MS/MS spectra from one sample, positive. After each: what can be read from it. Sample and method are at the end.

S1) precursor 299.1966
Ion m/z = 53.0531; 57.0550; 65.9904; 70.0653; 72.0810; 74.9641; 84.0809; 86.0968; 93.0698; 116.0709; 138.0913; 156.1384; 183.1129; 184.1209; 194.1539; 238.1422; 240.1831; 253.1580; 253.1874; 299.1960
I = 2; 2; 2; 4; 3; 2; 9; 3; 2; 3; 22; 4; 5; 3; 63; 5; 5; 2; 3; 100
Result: Ion formula probably C15H27N2O4+. (p = 0.89). It comes off at 2.2 min.
Annotated peaks: 299.1960 C15H27N2O4+ (precursor); 194.1539 C12H20NO+; 183.1129 C9H15N2O2+; 156.1384 C9H18NO+; 138.0913 C8H12NO+; 116.0709 C5H10NO2+; 86.0968 C5H12N+; 84.0809 C5H10N+; 72.0810 C4H10N+; 70.0653 C4H8N+

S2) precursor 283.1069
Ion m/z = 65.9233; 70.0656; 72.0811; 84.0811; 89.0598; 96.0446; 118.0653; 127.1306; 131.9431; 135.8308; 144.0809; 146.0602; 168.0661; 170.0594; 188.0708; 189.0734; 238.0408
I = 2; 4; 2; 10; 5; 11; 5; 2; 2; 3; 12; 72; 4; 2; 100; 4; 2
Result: Composition C16H15N2O3+; not identified further. (p = 0.94). It comes off at 2.3 min.
Possible structures for C16H15N2O3 [M]+ (probability): O=C(O)C(Cc1c[nH]c2ccccc12)[n+]1cccc(O)c1 (in silico), p=23%; none of these, p=77%
Annotated peaks: 188.0708 C11H10NO2+ (loss of C5H5NO); 146.0602 C9H8NO+; 144.0809 C10H10N+; 118.0653 C8H8N+; 96.0446 C5H6NO+

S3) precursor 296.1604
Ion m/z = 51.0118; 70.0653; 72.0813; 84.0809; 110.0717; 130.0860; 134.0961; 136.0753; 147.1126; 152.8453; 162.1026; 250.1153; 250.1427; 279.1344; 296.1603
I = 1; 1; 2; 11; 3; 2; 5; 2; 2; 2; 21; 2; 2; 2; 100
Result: Ion formula probably C14H22N3O4+. (p = 0.60). It comes off at 2.3 min.
Annotated peaks: 296.1603 C14H22N3O4+ (precursor); 279.1344 C14H19N2O4+ (loss of NH3); 162.1026 C9H12N3+; 147.1126 C6H15N2O2+; 136.0753 C8H10NO+; 134.0961 C9H12N+; 130.0860 C6H12NO2+; 110.0717 C5H8N3+; 84.0809 C5H10N+; 72.0813 C4H10N+; 70.0653 C4H8N+

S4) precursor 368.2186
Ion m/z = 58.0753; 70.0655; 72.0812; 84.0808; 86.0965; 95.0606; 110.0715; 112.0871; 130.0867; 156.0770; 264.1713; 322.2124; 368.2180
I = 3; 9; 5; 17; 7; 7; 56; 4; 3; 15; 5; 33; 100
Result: Likely formula C18H29N3O5 ([M+H]+, ion C18H30N3O5+). Likely class: Carboxylic acids and derivatives. (p = 0.95). It comes off at 2.4 min.
Possible structures for C18H29N3O5 [M+H]+ (probability): O=C(O)CCCCCCCCCCC(=O)NC(Cc1cnc[nH]1)C(=O)O (in silico), p=21%; none of these, p=79%
Annotated peaks: 368.2180 C18H30N3O5+ (precursor); 322.2124 C17H28N3O3+ (loss of CH2O2); 264.1713 C14H22N3O2+; 156.0770 C6H10N3O2+; 130.0867 C6H12NO2+; 112.0871 C5H10N3+; 110.0715 C5H8N3+; 95.0606 C5H7N2+; 86.0965 C5H12N+; 84.0808 C5H10N+; 72.0812 C4H10N+; 70.0655 C4H8N+

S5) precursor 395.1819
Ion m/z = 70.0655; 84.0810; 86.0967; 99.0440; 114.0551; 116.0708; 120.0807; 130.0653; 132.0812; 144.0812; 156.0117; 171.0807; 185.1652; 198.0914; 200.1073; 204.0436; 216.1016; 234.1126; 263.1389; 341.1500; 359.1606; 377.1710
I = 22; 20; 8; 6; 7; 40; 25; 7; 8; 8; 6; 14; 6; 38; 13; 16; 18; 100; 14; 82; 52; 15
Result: Likely formula C19H26N2O7 ([M+H]+, ion C19H27N2O7+). Likely class: Carboxylic acids and derivatives. (p = 0.94). It comes off at 2.4 min.
Annotated peaks: 377.1710 C19H25N2O6+ (loss of H2O); 359.1606 C19H23N2O5+ (loss of 2 H2O); 341.1500 C19H21N2O4+ (loss of 3 H2O); 263.1389 C14H19N2O3+; 234.1126 C13H16NO3+; 216.1016 C13H14NO2+; 200.1073 C13H14NO+; 198.0914 C13H12NO+; 185.1652 C10H21N2O+; 171.0807 C12H11O+; 144.0812 C10H10N+; 132.0812 C9H10N+; 130.0653 C9H8N+; 120.0807 C8H10N+; 116.0708 C5H10NO2+; 114.0551 C5H8NO2+; 99.0440 C5H7O2+; 86.0967 C5H12N+; 84.0810 C5H10N+; 70.0655 C4H8N+

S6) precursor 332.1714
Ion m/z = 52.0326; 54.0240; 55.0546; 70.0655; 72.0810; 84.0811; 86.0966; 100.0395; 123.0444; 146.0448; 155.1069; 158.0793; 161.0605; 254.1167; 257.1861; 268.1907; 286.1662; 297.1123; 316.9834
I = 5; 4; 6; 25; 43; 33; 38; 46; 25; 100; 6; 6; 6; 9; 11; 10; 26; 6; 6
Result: Composition C15H26NO7+; not identified further. Likely class: Carboxylic acids and derivatives. Possibly formed in the source. (p = 0.99). It comes off at 2.5 min.
Annotated peaks: 286.1662 C14H24NO5+ (loss of CH2O2); 161.0605 C10H9O2+; 155.1069 C9H15O2+; 146.0448 C5H8NO4+; 123.0444 C7H7O2+; 100.0395 C4H6NO2+; 86.0966 C5H12N+; 84.0811 C5H10N+; 72.0810 C4H10N+; 70.0655 C4H8N+; 55.0546 C4H7+

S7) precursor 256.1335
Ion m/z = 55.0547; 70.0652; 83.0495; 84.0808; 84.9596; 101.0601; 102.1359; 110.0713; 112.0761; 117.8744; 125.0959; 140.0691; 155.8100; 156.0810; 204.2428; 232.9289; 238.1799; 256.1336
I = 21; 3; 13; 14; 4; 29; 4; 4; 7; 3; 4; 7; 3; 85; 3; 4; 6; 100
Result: Likely formula C16H18NO2 ([M]+, ion C16H18NO2+). Likely class: Pyridines and derivatives. (p = 0.93). It comes off at 2.5 min.
Possible structures for C16H18NO2 [M]+ (probability): O=C(O)CCCC[n+]1ccc(-c2ccccc2)cc1 (in silico), p=18%; O=C(O)CCCC[n+]1cccc(-c2ccccc2)c1 (in silico), p=3%; none of these, p=79%
Annotated peaks: 256.1336 C16H18NO2+ (precursor); 156.0810 C11H10N+; 125.0959 C8H13O+; 112.0761 C6H10NO+; 101.0601 C5H9O2+; 84.0808 C5H10N+; 83.0495 C5H7O+; 55.0547 C4H7+

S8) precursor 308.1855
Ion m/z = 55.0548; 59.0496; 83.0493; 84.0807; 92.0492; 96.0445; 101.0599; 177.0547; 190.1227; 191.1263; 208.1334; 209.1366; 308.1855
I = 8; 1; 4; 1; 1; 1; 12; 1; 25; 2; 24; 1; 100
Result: Ion formula probably C17H26NO4+. (p = 0.77). It comes off at 2.6 min.
Annotated peaks: 308.1855 C17H26NO4+ (precursor); 208.1334 C12H18NO2+; 190.1227 C12H16NO+; 101.0599 C5H9O2+; 92.0492 C6H6N+; 84.0807 C5H10N+; 83.0493 C5H7O+; 59.0496 C3H7O+; 55.0548 C4H7+

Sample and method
Organism: Mus musculus
Mass spectrometer: Q Exactive
Preparation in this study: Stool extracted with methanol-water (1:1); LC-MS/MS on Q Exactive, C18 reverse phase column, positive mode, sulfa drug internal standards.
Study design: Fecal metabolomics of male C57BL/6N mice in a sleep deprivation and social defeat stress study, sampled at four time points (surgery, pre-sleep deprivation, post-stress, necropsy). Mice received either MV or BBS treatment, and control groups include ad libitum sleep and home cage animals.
Extract: methanol-water (1:1)
Sleep: ad libitum
Latitude and longitude as deposited: 42.06 N, 87.67 W
Strain: C57BL/6N
Method: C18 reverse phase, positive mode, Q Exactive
Material: stool
Time: pre sleep deprivation
Treatment: BBS (control)
Data set: ONR Primary - Stool
